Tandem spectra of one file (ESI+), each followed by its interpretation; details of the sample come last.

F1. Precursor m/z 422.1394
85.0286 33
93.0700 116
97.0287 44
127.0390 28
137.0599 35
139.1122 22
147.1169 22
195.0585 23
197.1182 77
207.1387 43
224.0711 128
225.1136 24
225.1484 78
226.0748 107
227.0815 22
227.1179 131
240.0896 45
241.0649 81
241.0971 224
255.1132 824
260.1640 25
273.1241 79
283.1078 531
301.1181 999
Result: Ion formula C19H24N3O6S+; adduct and structure open. Class: Carboxylic acids and derivatives. (p = 0.96). tR 2.0 min.
Peak formulas, by exact mass: m/z 93.0700 C7H9+; m/z 97.0287 C5H5O2+; m/z 197.1182 C11H17O3+; m/z 207.1387 C13H19O2+; m/z 225.1484 C13H21O3+; m/z 226.0748 C7H16NO5S+; m/z 227.1179 C14H15N2O+; m/z 241.0971 C14H13N2O2+; m/z 255.1132 C15H15N2O2+; m/z 273.1241 C15H17N2O3+; m/z 283.1078 C16H15N2O3+; m/z 301.1181 C16H17N2O4+

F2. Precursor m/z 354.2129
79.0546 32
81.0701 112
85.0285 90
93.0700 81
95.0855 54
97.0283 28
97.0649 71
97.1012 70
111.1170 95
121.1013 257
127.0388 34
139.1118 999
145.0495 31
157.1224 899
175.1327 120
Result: Ion C15H32NO8+, likely [M+NH4]+ of C15H28O8; structure open. (p = 0.98). tR 2.4 min.
Peak formulas, by exact mass: m/z 81.0701 C6H9+; m/z 85.0285 C4H5O2+; m/z 93.0700 C7H9+; m/z 95.0855 C7H11+; m/z 97.0649 C6H9O+; m/z 97.1012 C7H13+; m/z 111.1170 C8H15+; m/z 121.1013 C9H13+; m/z 139.1118 C9H15O+; m/z 157.1224 C9H17O2+; m/z 175.1327 C9H19O3+

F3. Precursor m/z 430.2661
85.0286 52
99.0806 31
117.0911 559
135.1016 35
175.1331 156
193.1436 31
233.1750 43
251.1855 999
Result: Ion C18H40NO10+, likely [M+NH4]+ of C18H36O10; structure open. Class: Organooxygen compounds. (p = 0.99). tR 2.1 min.
Peak formulas, by exact mass: m/z 85.0286 C4H5O2+; m/z 117.0911 C6H13O2+; m/z 175.1331 C9H19O3+; m/z 233.1750 C12H25O4+; m/z 251.1855 C12H27O5+

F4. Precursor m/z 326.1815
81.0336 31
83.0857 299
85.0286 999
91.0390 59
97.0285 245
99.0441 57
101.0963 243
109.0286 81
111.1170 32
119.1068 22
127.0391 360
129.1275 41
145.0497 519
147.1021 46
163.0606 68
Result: Ion C13H28NO8+, likely [M+NH4]+ of C13H24O8; structure open. Class: Fatty Acyls. (p = 0.98). tR 2.1 min.
Peak formulas, by exact mass: m/z 83.0857 C6H11+; m/z 85.0286 C4H5O2+; m/z 91.0390 C3H7O3+; m/z 97.0285 C5H5O2+; m/z 99.0441 C5H7O2+; m/z 101.0963 C6H13O+; m/z 109.0286 C6H5O2+; m/z 127.0391 C6H7O3+; m/z 129.1275 C8H17O+; m/z 145.0497 C6H9O4+; m/z 147.1021 C7H15O3+; m/z 163.0606 C6H11O5+

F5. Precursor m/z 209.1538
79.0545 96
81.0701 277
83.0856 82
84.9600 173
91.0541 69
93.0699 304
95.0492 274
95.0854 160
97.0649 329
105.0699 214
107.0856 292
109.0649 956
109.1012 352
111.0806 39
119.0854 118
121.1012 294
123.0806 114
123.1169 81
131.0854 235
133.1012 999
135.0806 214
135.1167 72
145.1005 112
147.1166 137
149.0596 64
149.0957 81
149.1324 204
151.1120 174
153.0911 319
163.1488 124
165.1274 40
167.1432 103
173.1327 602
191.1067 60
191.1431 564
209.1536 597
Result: Ion formula C13H21O2+; adduct and structure open. (p = 1.00). tR 2.4 min.
Peak formulas, by exact mass: m/z 79.0545 C6H7+; m/z 81.0701 C6H9+; m/z 83.0856 C6H11+; m/z 91.0541 C7H7+; m/z 93.0699 C7H9+; m/z 95.0492 C6H7O+; m/z 95.0854 C7H11+; m/z 97.0649 C6H9O+; m/z 105.0699 C8H9+; m/z 107.0856 C8H11+; m/z 109.0649 C7H9O+; m/z 109.1012 C8H13+; m/z 119.0854 C9H11+ loss of C4H10O2; m/z 121.1012 C9H13+ loss of C4H8O2; m/z 123.0806 C8H11O+ loss of C5H10O; m/z 123.1169 C9H15+ loss of C4H6O2; m/z 131.0854 C10H11+ loss of C3H10O2; m/z 133.1012 C10H13+ loss of C3H8O2; m/z 135.0806 C9H11O+ loss of C4H10O; m/z 135.1167 C10H15+ loss of C3H6O2; m/z 145.1005 C11H13+ loss of C2H8O2; m/z 147.1166 C11H15+ loss of C2H6O2; m/z 149.0957 C10H13O+ loss of C3H8O; m/z 149.1324 C11H17+ loss of C2H4O2; m/z 151.1120 C10H15O+ loss of C3H6O; m/z 153.0911 C9H13O2+ loss of C4H8; m/z 163.1488 C12H19+ loss of CH2O2; m/z 165.1274 C11H17O+ loss of C2H4O; m/z 167.1432 C11H19O+ loss of C2H2O; m/z 173.1327 C13H17+ loss of 2 H2O; m/z 191.1431 C13H19O+ loss of H2O; m/z 209.1536 precursor

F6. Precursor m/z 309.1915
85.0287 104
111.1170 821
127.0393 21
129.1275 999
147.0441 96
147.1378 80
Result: Ion C14H29O7+, likely [M+H]+ of C14H28O7; structure open. Class: Fatty Acyls. (p = 0.97). tR 2.1 min.
Peak formulas, by exact mass: m/z 85.0287 C4H5O2+; m/z 111.1170 C8H15+; m/z 129.1275 C8H17O+; m/z 147.0441 C9H7O2+; m/z 147.1378 C8H19O2+

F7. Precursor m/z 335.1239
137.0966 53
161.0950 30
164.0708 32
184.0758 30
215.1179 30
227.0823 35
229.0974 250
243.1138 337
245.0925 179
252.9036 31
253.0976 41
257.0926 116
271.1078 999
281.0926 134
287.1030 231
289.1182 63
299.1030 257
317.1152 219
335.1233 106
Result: Ion formula C16H19N2O6+; adduct and structure open. (p = 0.99). tR 1.8 min.
Peak formulas, by exact mass: m/z 137.0966 C9H13O+; m/z 229.0974 C13H13N2O2+; m/z 243.1138 C14H15N2O2+ loss of C2H4O4; m/z 245.0925 C13H13N2O3+ loss of C3H6O3; m/z 253.0976 C15H13N2O2+ loss of CH6O4; m/z 257.0926 C14H13N2O3+ loss of C2H6O3; m/z 271.1078 C15H15N2O3+ loss of CH2O2 + H2O; m/z 281.0926 C16H13N2O3+ loss of 3 H2O; m/z 287.1030 C15H15N2O4+ loss of CH4O2; m/z 289.1182 C15H17N2O4+ loss of CH2O2; m/z 299.1030 C16H15N2O4+ loss of 2 H2O; m/z 335.1233 precursor

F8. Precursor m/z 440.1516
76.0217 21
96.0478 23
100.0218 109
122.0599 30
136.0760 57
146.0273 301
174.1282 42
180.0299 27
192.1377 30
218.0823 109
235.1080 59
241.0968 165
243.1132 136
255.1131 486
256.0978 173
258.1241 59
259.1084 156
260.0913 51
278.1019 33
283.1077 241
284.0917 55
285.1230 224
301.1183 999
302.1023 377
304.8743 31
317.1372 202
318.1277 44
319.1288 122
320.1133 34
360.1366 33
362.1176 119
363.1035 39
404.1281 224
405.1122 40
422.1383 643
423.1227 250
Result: Ion C19H26N3O7S+, likely [M+H]+ of C19H25N3O7S; structure open. (p = 0.96). tR 1.9 min.
Peak formulas, by exact mass: m/z 100.0218 C4H6NS+; m/z 136.0760 C8H10NO+; m/z 146.0273 C5H8NO2S+; m/z 174.1282 C12H16N+; m/z 218.0823 C12H12NO3+; m/z 235.1080 C12H15N2O3+; m/z 241.0968 C14H13N2O2+; m/z 243.1132 C14H15N2O2+; m/z 255.1131 C15H15N2O2+; m/z 258.1241 C14H16N3O2+; m/z 259.1084 C14H15N2O3+; m/z 283.1077 C16H15N2O3+; m/z 285.1230 C16H17N2O3+; m/z 301.1183 C16H17N2O4+; m/z 317.1372 C16H19N3O4+•; m/z 318.1277 C16H20N3O2S+; m/z 319.1288 C16H19N2O5+; m/z 362.1176 C17H20N3O4S+ loss of C2H6O3; m/z 404.1281 C19H22N3O5S+ loss of 2 H2O; m/z 422.1383 C19H24N3O6S+ loss of H2O; m/z 423.1227 C19H23N2O7S+ loss of NH3

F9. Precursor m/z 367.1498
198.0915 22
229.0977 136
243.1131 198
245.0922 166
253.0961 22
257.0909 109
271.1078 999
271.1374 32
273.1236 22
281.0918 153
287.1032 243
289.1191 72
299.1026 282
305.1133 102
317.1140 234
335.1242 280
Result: Ion C17H23N2O7+, likely [M+H]+ of C17H22N2O7; structure open. (p = 0.99). tR 1.8 min.
Peak formulas, by exact mass: m/z 229.0977 C13H13N2O2+; m/z 243.1131 C14H15N2O2+; m/z 245.0922 C13H13N2O3+; m/z 271.1078 C15H15N2O3+ loss of C2H8O4; m/z 281.0918 C16H13N2O3+ loss of CH10O4; m/z 287.1032 C15H15N2O4+ loss of C2H8O3; m/z 289.1191 C15H17N2O4+ loss of C2H6O3; m/z 299.1026 C16H15N2O4+ loss of CH8O3; m/z 305.1133 C15H17N2O5+ loss of C2H6O2; m/z 317.1140 C16H17N2O5+ loss of CH6O2; m/z 335.1242 C16H19N2O6+ loss of CH4O

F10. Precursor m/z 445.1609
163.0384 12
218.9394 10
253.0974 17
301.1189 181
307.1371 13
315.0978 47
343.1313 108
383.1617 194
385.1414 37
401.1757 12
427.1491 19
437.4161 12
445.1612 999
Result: Ion C17H30N2NaO8S+, likely [M+Na]+ of C17H30N2O8S; structure open. This ion alone may not settle the call. (p = 0.92). tR 2.0 min.
Peak formulas, by exact mass: m/z 163.0384 C9H7O3+; m/z 253.0974 C10H18N2NaO2S+; m/z 307.1371 C11H24NaO8+; m/z 315.0978 C11H20N2NaO5S+; m/z 383.1617 C16H28N2NaO5S+ loss of CH2O3; m/z 385.1414 C15H26N2NaO6S+ loss of C2H4O2; m/z 445.1612 precursor

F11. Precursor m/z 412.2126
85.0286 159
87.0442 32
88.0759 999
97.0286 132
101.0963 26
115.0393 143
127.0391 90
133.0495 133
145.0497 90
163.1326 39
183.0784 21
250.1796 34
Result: The ion is best explained as C24H30NO5+. tR 2.2 min.
Peak formulas, by exact mass: m/z 85.0286 C4H5O2+; m/z 88.0759 C4H10NO+; m/z 97.0286 C5H5O2+; m/z 115.0393 C5H7O3+; m/z 127.0391 C6H7O3+; m/z 133.0495 C5H9O4+; m/z 145.0497 C6H9O4+

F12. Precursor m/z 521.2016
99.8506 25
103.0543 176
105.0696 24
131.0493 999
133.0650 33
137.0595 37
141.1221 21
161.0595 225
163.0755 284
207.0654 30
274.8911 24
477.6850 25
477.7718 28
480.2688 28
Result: Ion formula C26H33O11+; adduct and structure open. (p = 1.00). tR 2.0 min.
Peak formulas, by exact mass: m/z 103.0543 C8H7+; m/z 131.0493 C9H7O+; m/z 161.0595 C10H9O2+; m/z 163.0755 C10H11O2+

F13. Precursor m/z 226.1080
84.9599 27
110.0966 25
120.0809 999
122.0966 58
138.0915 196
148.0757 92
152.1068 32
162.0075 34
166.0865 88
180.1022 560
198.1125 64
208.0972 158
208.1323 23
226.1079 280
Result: Ion C11H16NO4+, likely [M+H]+ of C11H15NO4; structure open. (p = 0.96). tR 2.1 min.
Peak formulas, by exact mass: m/z 120.0809 C8H10N+; m/z 122.0966 C8H12N+; m/z 138.0915 C8H12NO+ loss of C3H4O3; m/z 148.0757 C9H10NO+ loss of C2H6O3; m/z 166.0865 C9H12NO2+ loss of C2H4O2; m/z 180.1022 C10H14NO2+ loss of CH2O2; m/z 198.1125 C10H16NO3+ loss of CO; m/z 208.0972 C11H14NO3+ loss of H2O; m/z 226.1079 precursor

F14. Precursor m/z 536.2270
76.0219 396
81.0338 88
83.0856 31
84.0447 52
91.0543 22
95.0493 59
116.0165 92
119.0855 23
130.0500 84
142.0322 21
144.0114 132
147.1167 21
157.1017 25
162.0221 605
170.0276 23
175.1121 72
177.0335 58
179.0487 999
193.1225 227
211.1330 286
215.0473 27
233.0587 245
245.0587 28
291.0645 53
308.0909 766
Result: Ion C22H38N3O10S+, likely [M+H]+ of C22H37N3O10S; structure open. Class: Carboxylic acids and derivatives. (p = 0.98). tR 2.3 min.
Peak formulas, by exact mass: m/z 76.0219 C2H6NS+; m/z 81.0338 C5H5O+; m/z 84.0447 C4H6NO+; m/z 95.0493 C6H7O+; m/z 116.0165 C4H6NOS+; m/z 130.0500 C5H8NO3+; m/z 144.0114 C5H6NO2S+; m/z 162.0221 C5H8NO3S+; m/z 175.1121 C12H15O+; m/z 193.1225 C12H17O2+; m/z 211.1330 C12H19O3+; m/z 233.0587 C8H13N2O4S+; m/z 308.0909 C10H18N3O6S+

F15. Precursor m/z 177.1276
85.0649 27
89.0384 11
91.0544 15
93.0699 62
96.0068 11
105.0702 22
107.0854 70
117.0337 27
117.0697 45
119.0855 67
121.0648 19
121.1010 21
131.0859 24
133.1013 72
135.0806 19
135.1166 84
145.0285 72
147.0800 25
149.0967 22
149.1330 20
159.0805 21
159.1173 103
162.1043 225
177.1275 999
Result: Ion formula C12H17O+; adduct and structure open. (p = 0.99). tR 2.3 min.
Peak formulas, by exact mass: m/z 85.0649 C5H9O+ loss of C7H8; m/z 89.0384 C7H5+ loss of C5H12O; m/z 91.0544 C7H7+ loss of C5H10O; m/z 93.0699 C7H9+ loss of C5H8O; m/z 105.0702 C8H9+ loss of C4H8O; m/z 107.0854 C8H11+ loss of C4H6O; m/z 117.0697 C9H9+ loss of C3H8O; m/z 119.0855 C9H11+ loss of C3H6O; m/z 121.0648 C8H9O+ loss of C4H8; m/z 121.1010 C9H13+ loss of C3H4O; m/z 131.0859 C10H11+ loss of C2H6O; m/z 133.1013 C10H13+ loss of C2H4O; m/z 135.0806 C9H11O+ loss of C3H6; m/z 135.1166 C10H15+ loss of C2H2O; m/z 147.0800 C10H11O+ loss of C2H6; m/z 149.0967 C10H13O+ loss of C2H4; m/z 149.1330 C11H17+ loss of CO; m/z 159.1173 C12H15+ loss of H2O; m/z 162.1043 C11H14O+•; m/z 177.1275 precursor

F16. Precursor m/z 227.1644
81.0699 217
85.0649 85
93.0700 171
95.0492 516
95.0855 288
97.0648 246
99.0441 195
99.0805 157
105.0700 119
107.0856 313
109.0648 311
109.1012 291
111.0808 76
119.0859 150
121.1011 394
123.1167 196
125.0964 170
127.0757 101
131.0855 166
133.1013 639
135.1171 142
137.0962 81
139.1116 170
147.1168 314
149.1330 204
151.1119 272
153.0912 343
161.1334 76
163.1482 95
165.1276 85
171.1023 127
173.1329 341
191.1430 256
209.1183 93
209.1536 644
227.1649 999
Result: Ion formula C13H23O3+; adduct and structure open. (p = 1.00). tR 2.4 min.
Peak formulas, by exact mass: m/z 81.0699 C6H9+; m/z 85.0649 C5H9O+; m/z 93.0700 C7H9+; m/z 95.0492 C6H7O+; m/z 95.0855 C7H11+; m/z 97.0648 C6H9O+; m/z 99.0441 C5H7O2+; m/z 99.0805 C6H11O+; m/z 105.0700 C8H9+; m/z 107.0856 C8H11+; m/z 109.0648 C7H9O+; m/z 109.1012 C8H13+; m/z 111.0808 C7H11O+; m/z 119.0859 C9H11+; m/z 121.1011 C9H13+; m/z 123.1167 C9H15+; m/z 125.0964 C8H13O+; m/z 127.0757 C7H11O2+; m/z 131.0855 C10H11+ loss of C3H12O3; m/z 133.1013 C10H13+ loss of C3H10O3; m/z 135.1171 C10H15+ loss of C3H8O3; m/z 137.0962 C9H13O+ loss of C4H10O2; m/z 139.1116 C9H15O+ loss of C4H8O2; m/z 147.1168 C11H15+ loss of C2H8O3; m/z 149.1330 C11H17+ loss of C2H6O3; m/z 151.1119 C10H15O+ loss of C3H8O2; m/z 153.0912 C9H13O2+ loss of C4H10O; m/z 161.1334 C12H17+ loss of CH6O3; m/z 163.1482 C12H19+ loss of CH2O2 + H2O; m/z 165.1276 C11H17O+ loss of C2H6O2; m/z 171.1023 C9H15O3+ loss of C4H8; m/z 173.1329 C13H17+ loss of 3 H2O; m/z 191.1430 C13H19O+ loss of 2 H2O; m/z 209.1536 C13H21O2+ loss of H2O; m/z 227.1649 precursor

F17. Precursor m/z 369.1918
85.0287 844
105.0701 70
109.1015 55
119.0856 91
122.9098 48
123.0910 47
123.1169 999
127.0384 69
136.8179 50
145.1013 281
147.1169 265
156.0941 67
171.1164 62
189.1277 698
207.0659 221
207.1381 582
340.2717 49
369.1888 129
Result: Ion formula C19H29O7+; adduct and structure open. (p = 0.99). tR 1.9 min.
Peak formulas, by exact mass: m/z 85.0287 C4H5O2+; m/z 105.0701 C8H9+; m/z 109.1015 C8H13+; m/z 119.0856 C9H11+; m/z 123.1169 C9H15+; m/z 127.0384 C6H7O3+; m/z 145.1013 C11H13+; m/z 147.1169 C11H15+; m/z 171.1164 C13H15+; m/z 189.1277 C13H17O+; m/z 207.0659 C11H11O4+; m/z 207.1381 C13H19O2+; m/z 369.1888 precursor

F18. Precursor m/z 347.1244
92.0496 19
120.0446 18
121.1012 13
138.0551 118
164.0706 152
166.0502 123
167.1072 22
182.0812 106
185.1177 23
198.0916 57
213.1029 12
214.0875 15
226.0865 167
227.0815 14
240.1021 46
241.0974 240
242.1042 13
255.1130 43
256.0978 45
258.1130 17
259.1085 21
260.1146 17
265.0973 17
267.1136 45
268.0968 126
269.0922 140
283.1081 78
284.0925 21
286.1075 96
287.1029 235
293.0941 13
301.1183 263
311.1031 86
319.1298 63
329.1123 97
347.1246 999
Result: Ion C17H19N2O6+, likely [M+H]+ of C17H18N2O6; structure open. (p = 0.81). tR 2.0 min.
Peak formulas, by exact mass: m/z 92.0496 C6H6N+; m/z 120.0446 C7H6NO+; m/z 121.1012 C9H13+; m/z 138.0551 C7H8NO2+; m/z 164.0706 C9H10NO2+; m/z 166.0502 C8H8NO3+; m/z 167.1072 C10H15O2+; m/z 182.0812 C9H12NO3+; m/z 198.0916 C13H12NO+; m/z 213.1029 C13H13N2O+; m/z 214.0875 C13H12NO2+; m/z 226.0865 C14H12NO2+; m/z 227.0815 C13H11N2O2+; m/z 240.1021 C15H14NO2+; m/z 241.0974 C14H13N2O2+; m/z 255.1130 C15H15N2O2+ loss of C2H4O4; m/z 256.0978 C15H14NO3+ loss of C2H5NO3; m/z 258.1130 C15H16NO3+ loss of C2H3NO3; m/z 259.1085 C14H15N2O3+ loss of C3H4O3; m/z 265.0973 C16H13N2O2+ loss of CH6O4; m/z 267.1136 C16H15N2O2+ loss of CH4O4; m/z 268.0968 C16H14NO3+ loss of CH5NO3; m/z 269.0922 C15H13N2O3+ loss of C2H6O3; m/z 283.1081 C16H15N2O3+ loss of CH2O2 + H2O; m/z 284.0925 C16H14NO4+ loss of CH5NO2; m/z 286.1075 C16H16NO4+ loss of CH3NO2; m/z 287.1029 C15H15N2O4+ loss of C2H4O2; m/z 301.1183 C16H17N2O4+ loss of CH2O2; m/z 311.1031 C17H15N2O4+ loss of 2 H2O; m/z 319.1298 C16H19N2O5+ loss of CO; m/z 329.1123 C17H17N2O5+ loss of H2O; m/z 347.1246 precursor

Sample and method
Organism or sample type: Cucumis melo
Mass spectrometer: Q Exactive
This injection: treatment: uninoculated control; material: leaf 4
Title: bacterized plants
MassIVE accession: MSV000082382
